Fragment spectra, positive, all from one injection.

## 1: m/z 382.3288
peak 118.086 1000 C5H12NO2+
peak 109.100 358 C8H13+
peak 100.075 296 C5H10NO+
peak 157.102 268
peak 159.119 267
peak 105.068 260 C8H9+
peak 107.084 228 C8H11+
peak 133.100 201 C10H13+
peak 135.116 199 C10H15+
peak 149.131 197 C11H17+
peak 145.101 182 C11H13+
peak 119.083 162
peak 365.315 150
peak 95.067 150
peak 118.061 147
peak 380.316 147
peak 95.084 138 C7H11+
peak 123.115 136 C9H15+
peak 177.122 136
peak 265.196 131
peak 98.056 122
peak 265.262 122
Which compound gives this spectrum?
Ion formula C23H44NO3+; adduct and structure open. Confidence 0.91. Retention time: 7.4 min.

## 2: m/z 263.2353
peak 245.224 1000 C18H29+
peak 105.068 696 C8H9+
peak 147.116 612 C11H15+
peak 107.083 582 C8H11+
peak 119.081 562
peak 133.097 527
peak 95.082 486
peak 135.116 458 C10H15+
peak 263.233 456 precursor
peak 109.098 413
peak 121.102 401 C9H13+
peak 175.148 298 C13H19+
peak 161.131 261 C12H17+
peak 246.227 258
peak 149.131 255 C11H17+
peak 109.065 208 C7H9O+
peak 123.107 166
peak 137.093 166 C9H13O+
peak 123.078 163 C8H11O+
peak 163.142 152
peak 189.166 141
peak 131.085 140 C10H11+
Best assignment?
Ion formula C18H31O+; adduct and structure open. Confidence 1.00. Retention time: 7.1 min.

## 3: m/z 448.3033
peak 309.255 1000 C23H33+
peak 145.099 577 C11H13+
peak 355.260 449 C24H35O2+
peak 310.258 365
peak 337.249 359 C24H33O+
peak 201.160 245 C15H21+
peak 227.177 244 C17H23+
peak 199.148 200 C15H19+
peak 227.146 196
peak 448.302 192 precursor
peak 149.130 185 C11H17+
peak 187.150 175
peak 446.293 164
peak 213.160 163 C16H21+
peak 446.325 157
peak 109.099 153 C8H13+
peak 229.157 148 C16H21O+
peak 161.130 143 C12H17+
peak 215.174 141
peak 159.114 139
peak 430.293 127 C26H40NO4+
peak 135.116 126 C10H15+
Annotation?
Level 3: related to the [M+H]+ ion of 12-Ketolithocholic acid, CC(CCC(=O)O)C1CCC2C3CCC4CC(O)CCC4(C)C3CC(=O)C12C, with +C2H3NO (+57.0215 Da). 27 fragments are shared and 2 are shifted. Likely C26H41NO5, observed as [M+H]+. The scaffold is a hypothesis. Retention time: 4.8 min.

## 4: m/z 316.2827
peak 141.125 1000 C9H17O+
peak 123.115 673 C9H15+
peak 95.084 664 C7H11+
peak 109.099 658 C8H13+
peak 107.085 413 C8H11+
peak 135.116 393 C10H15+
peak 253.248 353
peak 133.100 350 C10H13+
peak 149.129 278
peak 97.099 232
peak 105.072 229
peak 263.231 219
peak 175.149 219
peak 155.139 215
peak 121.098 208
peak 137.134 204
peak 219.210 202 C16H27+
peak 161.129 175
peak 245.219 171
peak 169.160 168
peak 163.148 155 C12H19+
peak 235.242 151 C17H31+
Which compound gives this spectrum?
Ion C18H38NO3+, likely [M+NH4]+ of C18H34O3; structure open. Confidence 0.95. Retention time: 6.7 min.
Candidates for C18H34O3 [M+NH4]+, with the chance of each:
10-Oxooctadecanoic acid, CCCCCCCCC(=O)CCCCCCCCC(=O)O 0.48
9-Oxooctadecanoic acid, CCCCCCCCCC(=O)CCCCCCCC(=O)O 0.03
something else 0.49

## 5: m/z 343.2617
peak 131.084 1000 C10H11+
peak 117.067 729
peak 145.099 490 C11H13+
peak 343.265 464
peak 327.076 455
peak 187.146 404 C14H19+
peak 159.115 376 C12H15+
peak 173.134 343
peak 185.130 309 C14H17+
peak 105.066 265
peak 133.099 261 C10H13+
peak 119.081 253
peak 143.085 234 C11H11+
peak 171.117 203 C13H15+
peak 129.070 191 C10H9+
peak 132.090 178
peak 201.162 164 C15H21+
peak 213.155 153
peak 157.102 144
peak 199.145 138 C15H19+
peak 181.099 132 C14H13+
peak 147.117 131 C11H15+
Which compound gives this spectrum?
Ion formula C23H35O2+; adduct and structure open. Confidence 1.00. Retention time: 7.0 min.

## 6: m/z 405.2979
peak 309.254 1000 C23H33+
peak 145.099 577 C11H13+
peak 199.145 397 C15H19+
peak 355.262 397 C24H35O2+
peak 201.164 322 C15H21+
peak 213.164 318 C16H21+
peak 369.276 315 C25H37O2+
peak 337.251 310 C24H33O+
peak 215.177 300 C16H23+
peak 147.115 286 C11H15+
peak 310.260 262
peak 149.132 231 C11H17+
peak 187.148 199 C14H19+
peak 161.130 186 C12H17+
peak 227.180 176 C17H23+
peak 107.085 168 C8H11+
peak 227.145 166
peak 133.099 152 C10H13+
peak 109.098 145
peak 241.188 134
peak 185.129 131
peak 146.104 130
What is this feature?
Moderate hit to methyl (3alpha)-3-hydroxy-12-oxocholan-24-oate, COC(=O)CCC(C)C1CCC2C3CCC4CC(O)CCC4(C)C3CC(=O)C12C; C25H40O4 as [M+H]+. The formula is firmer than the structure. Class: Lipids and lipid-like molecules / Steroids and steroid derivatives. Retention time: 6.2 min.

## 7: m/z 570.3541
peak 184.070 1000 C5H15NO4P+
peak 104.105 173 C5H14NO+
peak 568.440 89
peak 185.075 75
peak 568.401 55
peak 124.998 51 C2H6O4P+
peak 269.098 43
peak 258.102 42
What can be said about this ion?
lysophosphatidylcholine; LPC 22:5; C30H52NO7P; [M+H]+. Retention time: 6.0 min.

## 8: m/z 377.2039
peak 377.204 1000 precursor
peak 221.054 588 C6H15NaO5P+
peak 277.114 499 C10H23NaO5P+
peak 146.979 391 C2H5NaO4P+
peak 321.135 214
peak 141.088 123 C6H14NaO2+
peak 322.155 101
peak 203.044 83
peak 322.123 53
peak 375.185 47
peak 203.013 46
peak 177.022 40
peak 278.122 34
peak 374.339 34
peak 331.184 31
peak 233.189 30
peak 375.308 29
peak 111.081 29 C7H11O+
peak 181.078 29
peak 358.337 29
Identity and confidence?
Ion C16H35NaO6P+, likely [M+Na]+ of C16H35O6P; structure open. Class: Organic phosphoric acids and derivatives. Confidence 0.97. Retention time: 9.0 min.
Candidates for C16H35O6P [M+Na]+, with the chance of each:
CCCCOCCOP(=O)(OCCCC)OCCOCCCC (in silico) 0.22
something else 0.78

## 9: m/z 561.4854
peak 245.226 1000 C18H29+
peak 282.277 977
peak 263.235 673 C18H31O+
peak 561.484 630 precursor
peak 186.149 603
peak 133.098 572
peak 147.116 544 C11H15+
peak 161.131 529 C12H17+
peak 95.084 496 C7H11+
peak 109.097 464
peak 123.114 454
peak 163.145 444 C12H19+
peak 121.099 420 C9H13+
peak 175.147 409 C13H19+
peak 135.115 401 C10H15+
peak 149.131 350 C11H17+
peak 97.098 335
peak 119.084 315 C9H11+
peak 189.162 311 C14H21+
peak 265.250 292 C18H33O+
peak 111.117 291 C8H15+
peak 543.470 278 C36H63O3+
Best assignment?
Ion formula C36H65O4+; adduct and structure open. Confidence 0.94. Retention time: 7.3 min.

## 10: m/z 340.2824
peak 128.141 1000 C8H18N+
peak 340.283 983 precursor
peak 154.157 140 C10H20N+
peak 168.136 109 C10H18NO+
peak 129.145 90
peak 186.148 70 C10H20NO2+
peak 212.163 62 C12H22NO2+
peak 154.121 54 C9H16NO+
What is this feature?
Ion formula C20H38NO3+; adduct and structure open. Confidence 0.99. Retention time: 4.5 min.

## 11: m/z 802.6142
peak 357.277 1000 C24H37O2+
peak 355.261 307 C24H35O2+
peak 358.281 266
peak 373.271 175 C24H37O3+
peak 356.265 95
peak 375.286 73 C24H39O3+
peak 339.268 70 C24H35O+
peak 410.324 69 C24H44NO4+
peak 374.276 52
peak 413.264 41 C26H37O4+
Best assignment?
Ion formula C48H84NO8+; adduct and structure open. This ion alone may not settle the call. Confidence 0.92. Retention time: 5.7 min.

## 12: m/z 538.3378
peak 337.250 1000
peak 484.305 810 C29H42NO5+
peak 148.060 746 C5H10NO4+
peak 319.239 522
peak 227.145 440
peak 520.245 315
peak 209.129 292
peak 184.072 275
peak 338.253 266
peak 230.101 250 C10H16NO5+
peak 227.176 218
peak 213.164 213 C16H21+
peak 130.050 207 C5H8NO3+
peak 166.052 204
peak 159.113 167
peak 485.316 162
peak 474.312 153
peak 320.242 148
peak 102.054 136 C4H8NO2+
peak 199.148 132 C15H19+
peak 197.127 131
peak 295.238 129
Annotation?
C29H47NO8, [M+H]+: Glu-CA or an isomer (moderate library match). CC(CCC(=O)NC(CCC(=O)O)C(=O)O)C1CCC2C3C(O)CC4CC(O)CCC4(C)C3CC(O)C12C. Retention time: 4.5 min.

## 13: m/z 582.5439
peak 264.266 1000 C18H34N+
peak 564.532 417 C36H70NO3+
peak 534.521 295 C35H68NO2+
peak 254.281 183 C17H36N+
peak 265.268 179
peak 565.535 175
peak 546.525 172 C36H68NO2+
peak 282.274 156 C18H36NO+
peak 252.266 139 C17H34N+
peak 488.517 130 C34H66N+
peak 535.527 117
peak 518.524 114 C35H68NO+
peak 500.519 63 C35H66N+
peak 489.512 52
peak 547.524 51
peak 135.116 50 C10H15+
peak 255.282 48
peak 421.234 45
peak 253.271 40
Best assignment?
Ion C36H72NO4+, likely [M+H]+ of C36H71NO4; structure open. Class: Sphingolipids. Confidence 0.94. Retention time: 8.6 min.

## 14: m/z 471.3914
peak 187.085 1000 C11H11N2O+
peak 453.382 879 C30H49N2O+
peak 471.389 400 precursor
peak 454.383 288
peak 188.091 230
peak 455.394 50
Best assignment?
Ion C30H51N2O2+, likely [M+H]+ of C30H50N2O2; structure open. Confidence 0.79. Retention time: 8.7 min.

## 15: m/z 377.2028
peak 377.201 1000 precursor
peak 277.114 456 C10H23NaO5P+
peak 221.053 273 C6H15NaO5P+
peak 146.979 266 C2H5NaO4P+
peak 321.140 196 C12H27NaO6P+
peak 278.113 139
peak 141.090 96 C8H13O2+
peak 203.040 79
peak 374.376 74
peak 357.284 74
peak 221.016 68 C5H11NaO6P+
peak 135.114 68
peak 375.356 66
peak 375.313 60
peak 322.101 59
peak 152.117 51
peak 317.297 51
peak 359.342 50
peak 316.270 49
peak 375.409 49
peak 121.101 48 C9H13+
peak 208.099 46
What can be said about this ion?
Ion C16H35NaO6P+, likely [M+Na]+ of C16H35O6P; structure open. Class: Organic phosphoric acids and derivatives. Confidence 0.92. Retention time: 8.4 min.
Candidates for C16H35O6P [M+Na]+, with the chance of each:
CCCCOCCOP(=O)(OCCCC)OCCOCCCC (in silico) 0.22
something else 0.78

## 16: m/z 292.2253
peak 292.225 1000 precursor
peak 274.215 663 C18H28NO+
peak 246.220 151 C17H28N+
peak 275.218 142
peak 163.135 77
peak 120.078 74 C8H10N+
peak 176.143 61 C12H18N+
peak 290.210 30
peak 247.226 27
peak 107.072 27
What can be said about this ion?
Ion C18H30NO2+, likely [M+H]+ of C18H29NO2; structure open. Confidence 0.99. Retention time: 4.4 min.

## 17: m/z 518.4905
peak 262.251 1000 C18H32N+
peak 264.267 499 C18H34N+
peak 263.253 359
peak 250.251 231 C17H32N+
peak 265.270 221
peak 280.261 209 C18H34NO+
peak 262.209 96
peak 236.230 93
peak 516.441 85
peak 252.254 83
peak 124.085 71
peak 498.448 69
peak 518.488 61 precursor
peak 184.069 60
peak 445.332 59
peak 515.395 56
peak 105.067 55 C8H9+
peak 136.112 54 C9H14N+
peak 282.265 53
peak 392.338 50
peak 233.139 49
peak 177.007 48
Annotation?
Fragments are those of a ceramide. Mass fits Cer 34:2;O2, C34H65NO3, as [M+H-H2O]+. Retention time: 9.0 min.

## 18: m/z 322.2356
peak 164.105 1000 C10H14NO+
peak 192.137 655 C12H18NO+
peak 178.121 628 C11H16NO+
peak 290.209 180 C18H28NO2+
peak 262.213 122 C17H28NO+
peak 107.082 121
peak 165.106 80
peak 125.097 71 C8H13O+
peak 179.129 61
peak 244.202 61
peak 121.100 56 C9H13+
peak 291.214 54
peak 193.136 53
peak 224.156 51
peak 272.197 51 C18H26NO+
peak 138.123 48
peak 135.077 42
peak 174.127 41 C12H16N+
What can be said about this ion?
Ion formula C19H32NO3+; adduct and structure open. Confidence 0.93. Retention time: 6.6 min.

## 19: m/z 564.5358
peak 264.268 1000 C18H34N+
peak 265.270 231
peak 282.276 154 C18H36NO+
peak 252.265 131 C17H34N+
peak 262.250 118 C18H32N+
peak 283.280 51
Identity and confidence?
Level 3: Cer 18:1;O2/18:1 | C36H69NO3 | [M+H]+. Double-bond positions are not determined. Retention time: 9.5 min.

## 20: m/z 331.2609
peak 257.224 1000 C19H29+
peak 147.115 406 C11H15+
peak 121.099 379 C9H13+
peak 149.130 354 C11H17+
peak 161.130 301 C12H17+
peak 258.227 279
peak 135.114 257 C10H15+
peak 163.148 244 C12H19+
peak 175.148 223 C13H19+
peak 107.083 207 C8H11+
peak 137.059 206 C8H9O2+
peak 109.098 167
peak 295.236 166
peak 133.099 149 C10H13+
peak 95.086 141 C7H11+
peak 331.264 134 precursor
peak 255.212 132
peak 167.103 114
peak 177.161 102 C13H21+
peak 159.114 94 C12H15+
peak 105.066 91
peak 203.178 83 C15H23+
Best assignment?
Ion formula C22H35O2+; adduct and structure open. Confidence 0.99. Retention time: 5.9 min.
Candidates, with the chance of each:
CC(C(=O)O)C1CCC2C3CCC4=CCCCC4(C)C3CCC12C as [M+H]+ 0.19
Dinorlithocholic acid, CC(C(=O)O)C1CCC2C3CCC4CC(O)CCC4(C)C3CCC12C as [M+H-H2O]+ 0.14
something else 0.67

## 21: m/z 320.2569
peak 320.256 1000 precursor
peak 290.210 355 C18H28NO2+
peak 302.245 208 C20H32NO+
peak 318.242 80
peak 304.226 46 C19H30NO2+
peak 179.129 46
peak 262.216 41 C17H28NO+
peak 291.210 32
peak 303.246 29
peak 148.112 27 C10H14N+
peak 289.229 25
peak 304.194 22
peak 136.072 21
peak 272.200 21 C18H26NO+
peak 191.166 19
peak 274.252 19 C19H32N+
peak 204.174 17 C14H22N+
peak 192.136 15 C12H18NO+
peak 162.124 15
Best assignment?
Ion C20H34NO2+, likely [M+H]+ of C20H33NO2; structure open. Confidence 0.95. Retention time: 4.6 min.

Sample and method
Source given for the study: animalia
Acquired on: maXis
Preparation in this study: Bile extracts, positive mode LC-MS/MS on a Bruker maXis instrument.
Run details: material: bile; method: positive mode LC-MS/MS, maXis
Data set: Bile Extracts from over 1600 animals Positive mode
